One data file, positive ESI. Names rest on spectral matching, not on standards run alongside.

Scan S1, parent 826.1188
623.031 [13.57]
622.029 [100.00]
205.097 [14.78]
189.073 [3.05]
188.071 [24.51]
Unknown. Retention time: 1.0 min.

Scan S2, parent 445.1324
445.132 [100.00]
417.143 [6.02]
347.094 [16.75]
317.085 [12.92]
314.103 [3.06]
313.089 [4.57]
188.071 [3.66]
Ion C17H26NaO12+, likely [M+Na]+ of C17H26O12; structure open. (p = 0.98). Retention time: 1.0 min.
Assigned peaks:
313.089: C12H18NaO8+
317.085: C13H17O9+
347.094: C12H20NaO10+ (C5H6O2 lost)
445.132: precursor

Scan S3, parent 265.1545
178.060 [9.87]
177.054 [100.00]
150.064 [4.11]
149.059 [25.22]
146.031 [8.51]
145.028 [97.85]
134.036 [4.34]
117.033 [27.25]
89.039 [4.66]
Neutral formula C14H20N2O3 ([M+H]+); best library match Feruloylputrescine, SMILES COc1cc(C=CC(=O)NCCCCN)ccc1O. Class: Phenylpropanoids and polyketides / Cinnamic acids and derivatives. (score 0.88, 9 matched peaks). Retention time: 1.0 min.
Assigned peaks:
89.039: C7H5+
117.033: C8H5O+
145.028: C9H5O2+
149.059: C9H9O2+
177.054: C10H9O3+ feruloyl acylium

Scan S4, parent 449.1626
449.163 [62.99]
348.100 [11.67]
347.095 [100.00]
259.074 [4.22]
Ion C17H30NaO12+, likely [M+Na]+ of C17H30O12; structure open. (p = 0.98). Retention time: 1.3 min.
Chance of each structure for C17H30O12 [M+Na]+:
CC(C)CC(=O)OC1OC(COC2OC(CO)C(O)C(O)C2O)C(O)C(O)C1O 0.07
CCC(C)C(=O)OC1OC(COC2OC(CO)C(O)C(O)C2O)C(O)C(O)C1O 0.05
something else 0.88
Assigned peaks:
347.095: C12H20NaO10+
449.163: precursor

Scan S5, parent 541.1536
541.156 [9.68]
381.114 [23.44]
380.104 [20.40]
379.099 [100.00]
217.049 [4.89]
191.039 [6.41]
Ion C22H30NaO14+, likely [M+Na]+ of C22H30O14; structure open. (p = 0.97). Retention time: 1.5 min.
Assigned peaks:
217.049: C12H9O4+
379.099: C16H20NaO9+
381.114: C16H22NaO9+
541.156: precursor

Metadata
Source given for the study: food metagenome
MS platform: maXis
Preparation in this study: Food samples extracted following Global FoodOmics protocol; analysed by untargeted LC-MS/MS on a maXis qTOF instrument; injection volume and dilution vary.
Run details: method: dilution 1x; material: ground cherry
Dataset: GFOP - subsets - Qemistree
